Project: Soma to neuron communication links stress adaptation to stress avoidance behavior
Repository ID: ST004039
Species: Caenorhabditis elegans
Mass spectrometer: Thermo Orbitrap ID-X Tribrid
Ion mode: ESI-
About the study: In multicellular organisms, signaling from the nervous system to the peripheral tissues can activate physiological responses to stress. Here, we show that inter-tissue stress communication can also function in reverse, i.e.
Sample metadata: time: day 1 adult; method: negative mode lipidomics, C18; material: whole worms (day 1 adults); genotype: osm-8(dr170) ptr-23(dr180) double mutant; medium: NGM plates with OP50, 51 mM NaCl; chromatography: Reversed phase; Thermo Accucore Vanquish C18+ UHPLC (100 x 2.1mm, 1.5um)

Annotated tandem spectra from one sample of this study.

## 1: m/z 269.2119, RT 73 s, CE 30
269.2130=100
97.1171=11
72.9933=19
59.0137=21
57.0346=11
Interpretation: Composition C16H29O3-; not identified further. Estimated probability 0.98.
Annotated peaks: 57.0346 C3H5O-; 59.0137 C2H3O2-; 72.9933 C2HO3-; 269.2130 C16H29O3- (precursor)

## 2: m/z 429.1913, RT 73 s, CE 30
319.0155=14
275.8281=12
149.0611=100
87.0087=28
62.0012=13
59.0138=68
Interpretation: Composition C24H29O7-; not identified further. Estimated probability 0.92.
Annotated peaks: 59.0138 C2H3O2-; 87.0087 C3H3O3-; 149.0611 C9H9O2-

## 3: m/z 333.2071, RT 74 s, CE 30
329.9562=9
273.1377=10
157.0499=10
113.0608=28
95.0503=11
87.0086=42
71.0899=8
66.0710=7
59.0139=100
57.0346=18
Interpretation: Composition C20H29O4-; not identified further. Estimated probability 0.99.
Annotated peaks: 57.0346 C3H5O-; 59.0139 C2H3O2-; 87.0086 C3H3O3-; 95.0503 C6H7O-; 113.0608 C6H9O2-; 157.0499 C7H9O4-

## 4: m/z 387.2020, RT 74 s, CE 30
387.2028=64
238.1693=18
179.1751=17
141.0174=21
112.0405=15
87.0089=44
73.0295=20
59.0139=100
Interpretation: Composition C19H31O8-; not identified further. Estimated probability 0.99.
Annotated peaks: 59.0139 C2H3O2-; 73.0295 C3H5O2-; 87.0089 C3H3O3-; 387.2028 C19H31O8- (precursor)

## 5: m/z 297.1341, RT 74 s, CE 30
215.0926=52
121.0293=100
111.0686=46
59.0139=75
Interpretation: Composition C15H21O6-; not identified further. Estimated probability 0.93.
Annotated peaks: 59.0139 C2H3O2-; 121.0293 C7H5O2-; 215.0926 C10H15O5-

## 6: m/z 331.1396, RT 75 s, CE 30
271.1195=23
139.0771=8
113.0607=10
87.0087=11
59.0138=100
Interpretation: Composition C15H23O8-; not identified further. Estimated probability 0.99.
Annotated peaks: 59.0138 C2H3O2-; 87.0087 C3H3O3-; 113.0607 C6H9O2-; 139.0771 C8H11O2-; 271.1195 C13H19O6-

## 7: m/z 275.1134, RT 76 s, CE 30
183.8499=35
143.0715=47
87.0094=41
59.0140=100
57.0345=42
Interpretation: Composition C12H19O7-; not identified further. Estimated probability 0.95.
Annotated peaks: 57.0345 C3H5O-; 59.0140 C2H3O2-; 87.0094 C3H3O3-; 143.0715 C7H11O3-

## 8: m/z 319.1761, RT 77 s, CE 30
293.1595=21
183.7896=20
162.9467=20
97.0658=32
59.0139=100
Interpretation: Composition C15H27O7-; not identified further. Estimated probability 0.90.
Annotated peaks: 59.0139 C2H3O2-; 97.0658 C6H9O-; 293.1595 C13H25O7-

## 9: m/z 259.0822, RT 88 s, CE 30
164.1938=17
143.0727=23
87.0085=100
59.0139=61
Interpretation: Composition C11H15O7-; not identified further. Estimated probability 0.99.
Annotated peaks: 59.0139 C2H3O2-; 87.0085 C3H3O3-

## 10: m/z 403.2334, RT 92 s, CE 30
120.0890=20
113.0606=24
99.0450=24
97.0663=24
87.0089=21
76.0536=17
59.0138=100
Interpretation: Composition C20H35O8-; not identified further. Estimated probability 0.98.
Annotated peaks: 59.0138 C2H3O2-; 87.0089 C3H3O3-; 97.0663 C6H9O-; 99.0450 C5H7O2-; 113.0606 C6H9O2-

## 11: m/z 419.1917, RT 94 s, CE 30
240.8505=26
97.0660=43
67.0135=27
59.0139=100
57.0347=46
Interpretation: Composition C19H31O10-; not identified further. Estimated probability 0.90.
Annotated peaks: 57.0347 C3H5O-; 59.0139 C2H3O2-; 97.0660 C6H9O-

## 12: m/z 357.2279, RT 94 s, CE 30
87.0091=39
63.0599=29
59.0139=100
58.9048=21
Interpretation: Composition C19H33O6-; not identified further. Estimated probability 0.94.
Annotated peaks: 59.0139 C2H3O2-; 87.0091 C3H3O3-

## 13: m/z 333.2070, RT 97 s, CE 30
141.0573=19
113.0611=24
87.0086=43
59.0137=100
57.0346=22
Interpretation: Composition C20H29O4-; not identified further. Estimated probability 0.99.
Annotated peaks: 57.0346 C3H5O-; 59.0137 C2H3O2-; 87.0086 C3H3O3-; 113.0611 C6H9O2-

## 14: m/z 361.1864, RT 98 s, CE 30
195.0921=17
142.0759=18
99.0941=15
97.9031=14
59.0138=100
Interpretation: Composition C17H29O8-; not identified further. Estimated probability 0.90.
Annotated peaks: 59.0138 C2H3O2-

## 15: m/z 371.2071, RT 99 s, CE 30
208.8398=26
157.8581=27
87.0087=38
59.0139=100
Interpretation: Composition C19H31O7-; not identified further. Estimated probability 0.96.
Annotated peaks: 59.0139 C2H3O2-; 87.0087 C3H3O3-

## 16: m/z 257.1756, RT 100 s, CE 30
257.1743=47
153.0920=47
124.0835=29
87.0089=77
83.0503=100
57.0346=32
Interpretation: Composition C14H25O4-; not identified further. Estimated probability 0.99.
Annotated peaks: 57.0346 C3H5O-; 83.0503 C5H7O-; 87.0089 C3H3O3-; 153.0920 C9H13O2-; 257.1743 C14H25O4- (precursor)

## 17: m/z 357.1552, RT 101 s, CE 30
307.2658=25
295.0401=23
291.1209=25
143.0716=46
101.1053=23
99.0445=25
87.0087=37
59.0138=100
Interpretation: Composition C17H25O8-; not identified further. Estimated probability 0.96.
Annotated peaks: 59.0138 C2H3O2-; 87.0087 C3H3O3-; 99.0445 C5H7O2-; 143.0716 C7H11O3-

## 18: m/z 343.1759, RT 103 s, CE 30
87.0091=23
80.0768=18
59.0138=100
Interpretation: Composition C17H27O7-; not identified further. Estimated probability 0.96.
Annotated peaks: 59.0138 C2H3O2-; 87.0091 C3H3O3-
